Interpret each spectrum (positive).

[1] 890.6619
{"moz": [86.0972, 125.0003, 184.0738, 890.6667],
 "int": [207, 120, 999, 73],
 "label": ["C5H12N+", "C2H6O4P+", "", "C52H93NO8P+ precursor"]}
Annotation: [M+H]+ of PC 44:6, C52H92NO8P (rule-based lipid annotation). Only the total of carbons and double bonds is known. Eluted at 818 s.

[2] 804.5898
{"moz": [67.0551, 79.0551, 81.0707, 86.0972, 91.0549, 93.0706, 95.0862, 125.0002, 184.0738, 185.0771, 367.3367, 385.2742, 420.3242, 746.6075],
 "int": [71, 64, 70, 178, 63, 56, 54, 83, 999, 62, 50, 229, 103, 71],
 "label": ["C5H7+", "C6H7+", "C6H9+", "C5H12N+", "C7H7+", "C7H9+", "C7H11+", "C2H6O4P+", "", "", "C27H43+", "", "C22H47NO4P+", ""]}
Annotation: Composition C47H83NO7P+; not identified further. Class: Glycerophospholipids. Eluted at 822 s.

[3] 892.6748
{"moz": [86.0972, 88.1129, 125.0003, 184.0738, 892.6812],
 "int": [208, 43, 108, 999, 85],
 "label": ["C5H12N+", "C5H14N+", "C2H6O4P+", "", "C52H95NO8P+ precursor"]}
Annotation: phosphatidylcholine; PC 44:5; C52H94NO8P; [M+H]+. Sum composition; the individual chains are not resolved. Eluted at 839 s.

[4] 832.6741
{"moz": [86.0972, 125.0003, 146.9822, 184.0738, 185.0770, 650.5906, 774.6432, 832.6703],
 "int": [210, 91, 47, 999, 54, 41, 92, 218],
 "label": ["C5H12N+", "C2H6O4P+", "", "", "", "", "C44H89NO7P+ (C3H6O lost)", ""]}
Annotation: Lipid PC 39:0 (C47H94NO8P, [M+H]+); chains and positions are not fixed. Eluted at 840 s.

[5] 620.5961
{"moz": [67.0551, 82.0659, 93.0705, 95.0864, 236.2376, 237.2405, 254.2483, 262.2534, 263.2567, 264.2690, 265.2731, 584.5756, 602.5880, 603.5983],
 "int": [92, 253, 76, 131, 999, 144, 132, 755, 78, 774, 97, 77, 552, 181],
 "label": ["C5H7+", "C5H8N+", "C7H9+", "C7H11+", "C16H30N+", "", "C16H32NO+", "C18H32N+", "", "C18H34N+", "", "C40H74NO+ (2 H2O lost)", "C40H76NO2+ (H2O lost)", ""]}
Annotation: ceramide; Cer 40:2;O2; C40H77NO3; [M+H]+. Eluted at 846 s.

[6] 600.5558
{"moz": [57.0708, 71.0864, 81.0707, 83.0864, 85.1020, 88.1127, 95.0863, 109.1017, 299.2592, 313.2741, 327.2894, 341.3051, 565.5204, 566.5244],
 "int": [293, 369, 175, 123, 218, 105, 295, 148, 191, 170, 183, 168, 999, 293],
 "label": ["C4H9+", "C5H11+", "C6H9+", "C6H11+", "C6H13+", "", "C7H11+", "C8H13+", "C18H35O3+", "C19H37O3+", "C20H39O3+", "C21H41O3+", "C36H69O4+ (H2O + NH3 lost)", ""]}
Annotation: Best ion formula, uncertain: C36H74NO5+. Eluted at 852 s.

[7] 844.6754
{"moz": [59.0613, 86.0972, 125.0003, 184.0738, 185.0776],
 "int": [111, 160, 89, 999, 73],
 "label": ["", "C5H12N+", "C2H6O4P+", "", ""]}
Annotation: phosphatidylcholine; PC 40:1; C48H94NO8P; [M+H]+. Eluted at 877 s.

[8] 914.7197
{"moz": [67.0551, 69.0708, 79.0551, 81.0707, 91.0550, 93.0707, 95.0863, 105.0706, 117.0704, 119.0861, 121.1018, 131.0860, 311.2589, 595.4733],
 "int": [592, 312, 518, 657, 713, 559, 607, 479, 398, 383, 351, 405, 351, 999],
 "label": ["C5H7+", "C5H9+", "C6H7+", "C6H9+", "C7H7+", "C7H9+", "C7H11+", "C8H9+", "C9H9+", "C9H11+", "C9H13+", "C10H11+", "C19H35O3+", "C39H63O4+"]}
Annotation: Composition C59H96NO6+; not identified further. Class: Glycerolipids. Eluted at 903 s.

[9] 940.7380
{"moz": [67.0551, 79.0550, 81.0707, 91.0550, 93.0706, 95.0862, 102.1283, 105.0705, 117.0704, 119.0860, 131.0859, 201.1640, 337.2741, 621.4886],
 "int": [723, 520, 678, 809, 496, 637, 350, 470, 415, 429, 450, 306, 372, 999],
 "label": ["C5H7+", "C6H7+", "C6H9+", "C7H7+", "C7H9+", "C7H11+", "", "C8H9+", "C9H9+", "C9H11+", "C10H11+", "C15H21+", "C21H37O3+", "C41H65O4+"]}
Annotation: Composition C61H98NO6+; not identified further. Class: Glycerolipids. Eluted at 905 s.

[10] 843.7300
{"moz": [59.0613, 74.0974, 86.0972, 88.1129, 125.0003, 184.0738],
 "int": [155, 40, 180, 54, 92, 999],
 "label": ["C2H7N2+", "C4H12N+", "C5H12N+", "C5H14N+", "C2H6O4P+", ""]}
Annotation: [M+H]+ of SM 44:1;O2, C49H99N2O6P (rule-based lipid annotation). Eluted at 905 s.

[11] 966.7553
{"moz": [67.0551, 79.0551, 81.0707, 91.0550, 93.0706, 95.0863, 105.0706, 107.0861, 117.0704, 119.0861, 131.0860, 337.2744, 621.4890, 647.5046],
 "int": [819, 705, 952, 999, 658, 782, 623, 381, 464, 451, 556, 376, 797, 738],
 "label": ["C5H7+", "C6H7+", "C6H9+", "C7H7+", "C7H9+", "C7H11+", "C8H9+", "C8H11+", "C9H9+", "C9H11+", "C10H11+", "C21H37O3+", "C41H65O4+", "C43H67O4+"]}
Annotation: Composition C63H100NO6+; not identified further. Eluted at 913 s.

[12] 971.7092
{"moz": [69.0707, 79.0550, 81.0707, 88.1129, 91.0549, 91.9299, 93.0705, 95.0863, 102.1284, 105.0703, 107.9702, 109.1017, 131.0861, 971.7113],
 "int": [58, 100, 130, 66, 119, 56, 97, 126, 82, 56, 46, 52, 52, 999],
 "label": ["C5H9+", "C6H7+", "C6H9+", "", "C7H7+", "", "C7H9+", "C7H11+", "", "C8H9+", "", "C8H13+", "C10H11+", "C63H96NaO6+ precursor"]}
Annotation: Best ion formula, uncertain: C63H96NaO6+. Eluted at 915 s.

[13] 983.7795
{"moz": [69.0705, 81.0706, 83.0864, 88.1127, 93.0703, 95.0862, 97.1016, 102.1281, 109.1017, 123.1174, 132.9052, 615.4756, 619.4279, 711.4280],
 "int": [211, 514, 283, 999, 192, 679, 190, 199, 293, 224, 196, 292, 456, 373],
 "label": ["C5H9+", "C6H9+", "C6H11+", "C5H14N+", "C7H9+", "C7H11+", "C7H13+", "C6H16N+", "C8H13+", "C9H15+", "", "C37H63N2O5+", "", ""]}
Annotation: Composition C63H103N2O6+; not identified further. This ion alone may not settle the call. Eluted at 924 s.

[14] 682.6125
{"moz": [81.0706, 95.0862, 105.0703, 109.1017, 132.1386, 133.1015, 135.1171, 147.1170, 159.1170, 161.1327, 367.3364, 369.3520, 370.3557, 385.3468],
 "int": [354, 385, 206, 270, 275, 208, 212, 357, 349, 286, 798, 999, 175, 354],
 "label": ["C6H9+", "C7H11+", "C8H9+", "C8H13+", "", "C10H13+", "C10H15+", "C11H15+", "C12H15+", "C12H17+", "C27H43+", "C27H45+", "", "C27H45O+"]}
Annotation: Composition C45H80NO3+; not identified further. Eluted at 943 s.

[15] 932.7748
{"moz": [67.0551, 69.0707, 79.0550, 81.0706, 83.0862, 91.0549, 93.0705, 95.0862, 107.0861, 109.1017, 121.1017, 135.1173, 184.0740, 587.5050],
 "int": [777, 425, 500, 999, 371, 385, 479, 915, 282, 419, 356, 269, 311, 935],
 "label": ["C5H7+", "C5H9+", "C6H7+", "C6H9+", "C6H11+", "C7H7+", "C7H9+", "C7H11+", "C8H11+", "C8H13+", "C9H13+", "C10H15+", "", "C38H67O4+"]}
Annotation: The ion is best explained as C60H102NO6+. Eluted at 945 s.

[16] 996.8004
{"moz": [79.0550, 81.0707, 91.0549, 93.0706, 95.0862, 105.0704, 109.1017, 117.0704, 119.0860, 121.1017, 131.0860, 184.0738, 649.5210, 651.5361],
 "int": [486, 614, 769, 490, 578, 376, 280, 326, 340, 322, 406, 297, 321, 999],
 "label": ["C6H7+", "C6H9+", "C7H7+", "C7H9+", "C7H11+", "C8H9+", "C8H13+", "C9H9+", "C9H11+", "C9H13+", "C10H11+", "", "C43H69O4+", "C43H71O4+"]}
Annotation: Composition C65H106NO6+; not identified further. Class: Glycerolipids. Eluted at 949 s.

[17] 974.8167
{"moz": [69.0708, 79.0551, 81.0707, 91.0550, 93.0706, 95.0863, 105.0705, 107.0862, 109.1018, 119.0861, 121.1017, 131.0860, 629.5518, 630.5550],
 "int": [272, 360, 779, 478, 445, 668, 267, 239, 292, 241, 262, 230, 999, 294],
 "label": ["C5H9+", "C6H7+", "C6H9+", "C7H7+", "C7H9+", "C7H11+", "C8H9+", "C8H11+", "C8H13+", "C9H11+", "C9H13+", "C10H11+", "C41H73O4+", ""]}
Annotation: Best ion formula, uncertain: C63H108NO6+. Eluted at 977 s.

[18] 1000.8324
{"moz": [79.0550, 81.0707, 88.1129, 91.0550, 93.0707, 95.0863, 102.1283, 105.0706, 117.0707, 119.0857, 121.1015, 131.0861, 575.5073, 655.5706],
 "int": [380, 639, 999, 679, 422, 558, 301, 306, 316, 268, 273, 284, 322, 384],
 "label": ["C6H7+", "C6H9+", "", "C7H7+", "C7H9+", "C7H11+", "", "C8H9+", "C9H9+", "C9H11+", "C9H13+", "C10H11+", "C37H67O4+", "C43H75O4+"]}
Annotation: Best ion formula, uncertain: C65H110NO6+. Eluted at 983 s.

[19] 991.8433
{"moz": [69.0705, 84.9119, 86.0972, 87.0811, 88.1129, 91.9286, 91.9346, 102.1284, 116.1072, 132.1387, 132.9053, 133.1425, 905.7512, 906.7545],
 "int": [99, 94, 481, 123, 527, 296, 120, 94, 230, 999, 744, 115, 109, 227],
 "label": ["C5H9+", "", "C5H12N+", "C5H11O+", "C5H14N+", "", "", "C6H16N+", "C6H14NO+", "C7H18NO+", "", "", "", "C58H100NO6+ (C5H11N lost)"]}
Annotation: Composition C63H111N2O6+; not identified further. This ion alone may not settle the call. Eluted at 991 s.

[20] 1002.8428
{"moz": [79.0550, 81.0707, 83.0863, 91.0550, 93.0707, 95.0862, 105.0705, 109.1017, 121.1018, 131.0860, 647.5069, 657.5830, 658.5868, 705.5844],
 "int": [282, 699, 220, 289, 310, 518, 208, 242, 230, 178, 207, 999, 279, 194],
 "label": ["C6H7+", "C6H9+", "C6H11+", "C7H7+", "C7H9+", "C7H11+", "C8H9+", "C8H13+", "C9H13+", "C10H11+", "C43H67O4+", "C43H77O4+", "", "C47H77O4+"]}
Annotation: Composition C65H112NO6+; not identified further. Class: Glycerolipids. Eluted at 996 s.

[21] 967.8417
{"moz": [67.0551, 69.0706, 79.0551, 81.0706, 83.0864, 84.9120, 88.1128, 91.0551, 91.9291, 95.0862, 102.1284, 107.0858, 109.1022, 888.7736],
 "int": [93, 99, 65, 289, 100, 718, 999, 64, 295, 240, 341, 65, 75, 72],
 "label": ["C5H7+", "C5H9+", "C6H7+", "C6H9+", "C6H11+", "", "C5H14N+", "C7H7+", "", "C7H11+", "C6H16N+", "C8H11+", "C8H13+", ""]}
Annotation: Composition C61H111N2O6+; not identified further. This ion alone may not settle the call. Eluted at 998 s.

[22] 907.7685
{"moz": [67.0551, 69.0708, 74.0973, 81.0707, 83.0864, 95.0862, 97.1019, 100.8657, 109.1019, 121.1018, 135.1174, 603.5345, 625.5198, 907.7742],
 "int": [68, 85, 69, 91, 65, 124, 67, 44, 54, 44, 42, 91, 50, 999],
 "label": ["C5H7+", "C5H9+", "", "C6H9+", "C6H11+", "C7H11+", "C7H13+", "", "C8H13+", "C9H13+", "C10H15+", "", "", "C57H104NaO6+ precursor"]}
Annotation: Best ion formula, uncertain: C57H104NaO6+. Eluted at 1008 s.

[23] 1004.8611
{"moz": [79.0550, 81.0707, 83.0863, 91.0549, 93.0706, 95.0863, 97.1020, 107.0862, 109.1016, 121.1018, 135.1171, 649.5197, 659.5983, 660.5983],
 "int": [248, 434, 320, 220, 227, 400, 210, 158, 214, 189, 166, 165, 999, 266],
 "label": ["C6H7+", "C6H9+", "C6H11+", "C7H7+", "C7H9+", "C7H11+", "C7H13+", "C8H11+", "C8H13+", "C9H13+", "C10H15+", "C43H69O4+", "C43H79O4+", "C42H78NO4+"]}
Annotation: Composition C65H114NO6+; not identified further. Eluted at 1010 s.

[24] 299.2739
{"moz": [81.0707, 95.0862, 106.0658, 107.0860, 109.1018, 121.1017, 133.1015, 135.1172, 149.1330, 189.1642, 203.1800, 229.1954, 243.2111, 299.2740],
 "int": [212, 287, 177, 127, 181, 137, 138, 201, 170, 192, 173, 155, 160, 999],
 "label": ["C6H9+", "C7H11+", "", "C8H11+", "C8H13+", "C9H13+", "C10H13+", "C10H15+", "C11H17+", "C14H21+", "C15H23+ (C7H12 lost)", "C17H25+ (C5H10 lost)", "C18H27+ (C4H8 lost)", "C22H35+ precursor"]}
Annotation: Composition C22H35+; not identified further. Eluted at 1018 s.

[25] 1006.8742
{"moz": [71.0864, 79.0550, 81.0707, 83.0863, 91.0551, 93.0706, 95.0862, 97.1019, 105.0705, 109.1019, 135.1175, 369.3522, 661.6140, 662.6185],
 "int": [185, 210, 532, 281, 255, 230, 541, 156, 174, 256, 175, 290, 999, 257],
 "label": ["C5H11+", "C6H7+", "C6H9+", "C6H11+", "C7H7+", "C7H9+", "C7H11+", "C7H13+", "C8H9+", "C8H13+", "C10H15+", "C27H45+", "C43H81O4+", ""]}
Annotation: Level 3: TG 62:7 | C65H112O6 | [M+NH4]+. Eluted at 1028 s.

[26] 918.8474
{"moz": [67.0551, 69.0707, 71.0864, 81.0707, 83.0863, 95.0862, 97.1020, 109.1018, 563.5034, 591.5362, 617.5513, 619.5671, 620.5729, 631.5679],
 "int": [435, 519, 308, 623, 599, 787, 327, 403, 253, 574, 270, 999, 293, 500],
 "label": ["C5H7+", "C5H9+", "C5H11+", "C6H9+", "C6H11+", "C7H11+", "C7H13+", "C8H13+", "C36H67O4+", "C38H71O4+", "C40H73O4+", "C40H75O4+", "", "C41H75O4+"]}
Annotation: Lipid: TG 55:2 (C58H108O6, [M+NH4]+). Only the total of carbons and double bonds is known. Eluted at 1032 s.

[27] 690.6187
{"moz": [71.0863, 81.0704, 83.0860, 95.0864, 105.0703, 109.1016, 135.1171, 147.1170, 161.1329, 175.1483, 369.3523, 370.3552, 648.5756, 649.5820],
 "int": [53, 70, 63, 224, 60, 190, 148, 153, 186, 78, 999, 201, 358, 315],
 "label": ["C5H11+", "C6H9+", "C6H11+", "C7H11+", "C8H9+", "C8H13+", "C10H15+", "C11H15+", "C12H17+", "C13H19+", "", "", "C42H75NNaO2+ (C3H6 lost)", ""]}
Annotation: Composition C45H81NNaO2+; not identified further. This ion alone may not settle the call. Eluted at 1042 s.

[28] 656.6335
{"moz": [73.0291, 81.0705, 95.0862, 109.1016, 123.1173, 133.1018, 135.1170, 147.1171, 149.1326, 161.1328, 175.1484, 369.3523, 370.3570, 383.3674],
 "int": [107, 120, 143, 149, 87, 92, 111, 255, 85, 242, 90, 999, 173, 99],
 "label": ["C3H5O2+", "C6H9+", "C7H11+", "C8H13+", "C9H15+", "C10H13+", "C10H15+", "C11H15+", "C11H17+", "C12H17+", "C13H19+", "C27H45+", "", "C28H47+"]}
Annotation: Lipid: CE 17:0 (C44H78O2, [M+NH4]+). Branching and the place of the chain on the backbone are not determined. Eluted at 1047 s.

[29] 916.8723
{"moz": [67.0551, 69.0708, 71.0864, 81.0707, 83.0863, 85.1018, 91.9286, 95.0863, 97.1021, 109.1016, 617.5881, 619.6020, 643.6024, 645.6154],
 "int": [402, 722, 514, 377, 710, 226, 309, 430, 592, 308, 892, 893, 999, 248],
 "label": ["C5H7+", "C5H9+", "C5H11+", "C6H9+", "C6H11+", "C6H13+", "", "C7H11+", "C7H13+", "C8H13+", "C41H77O3+", "C41H79O3+", "C43H79O3+", ""]}
Annotation: Likely formula C59H110O5 ([M+NH4]+, ion C59H114NO5+). Eluted at 1051 s.

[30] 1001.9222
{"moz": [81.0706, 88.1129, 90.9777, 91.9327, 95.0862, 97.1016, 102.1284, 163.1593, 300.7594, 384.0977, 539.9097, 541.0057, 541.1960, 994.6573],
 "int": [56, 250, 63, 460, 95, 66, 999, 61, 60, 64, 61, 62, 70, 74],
 "label": ["C6H9+", "C5H14N+", "", "", "C7H11+", "C7H13+", "C6H16N+", "", "", "", "", "", "", ""]}
Annotation: Composition C63H121N2O6+; not identified further. This ion alone may not settle the call. Eluted at 1054 s.

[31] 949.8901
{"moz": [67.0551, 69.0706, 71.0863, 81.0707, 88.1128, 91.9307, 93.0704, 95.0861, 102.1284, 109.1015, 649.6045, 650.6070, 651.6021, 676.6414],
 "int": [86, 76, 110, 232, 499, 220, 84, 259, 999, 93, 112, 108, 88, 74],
 "label": ["C5H7+", "C5H9+", "C5H11+", "C6H9+", "C5H14N+", "", "C7H9+", "C7H11+", "C6H16N+", "C8H13+", "", "C41H80NO4+", "C40H79N2O4+", ""]}
Annotation: Composition C59H117N2O6+; not identified further. This ion alone may not settle the call. Eluted at 1055 s.

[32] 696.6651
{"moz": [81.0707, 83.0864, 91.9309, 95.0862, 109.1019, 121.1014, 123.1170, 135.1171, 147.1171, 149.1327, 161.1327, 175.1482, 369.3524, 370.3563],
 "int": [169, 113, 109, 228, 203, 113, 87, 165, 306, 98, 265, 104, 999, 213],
 "label": ["C6H9+", "C6H11+", "", "C7H11+", "C8H13+", "C9H13+", "C9H15+", "C10H15+", "C11H15+", "C11H17+", "C12H17+", "C13H19+", "C27H45+", ""]}
Annotation: cholesteryl ester; CE 20:1; C47H82O2; [M+NH4]+. Eluted at 1059 s.

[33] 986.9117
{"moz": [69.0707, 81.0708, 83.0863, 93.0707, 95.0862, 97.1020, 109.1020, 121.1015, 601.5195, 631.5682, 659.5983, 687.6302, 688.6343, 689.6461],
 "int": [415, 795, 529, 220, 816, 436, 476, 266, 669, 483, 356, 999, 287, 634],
 "label": ["C5H9+", "C6H9+", "C6H11+", "C7H9+", "C7H11+", "C7H13+", "C8H13+", "C9H13+", "C39H69O4+", "C41H75O4+", "C43H79O4+", "C45H83O4+", "", "C45H85O4+"]}
Annotation: Lipid: TG 60:3 (C63H116O6, [M+NH4]+). Eluted at 1061 s.

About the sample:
Sample origin: Homo sapiens
Instrument: Q-Exactive
Preparation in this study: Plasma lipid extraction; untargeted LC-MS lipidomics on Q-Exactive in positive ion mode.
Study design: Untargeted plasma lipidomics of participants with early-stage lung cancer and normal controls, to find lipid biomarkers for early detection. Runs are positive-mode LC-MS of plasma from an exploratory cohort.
Clinical group: normal control
Material: plasma
Method: positive mode LC-MS, Q-Exactive
Dataset: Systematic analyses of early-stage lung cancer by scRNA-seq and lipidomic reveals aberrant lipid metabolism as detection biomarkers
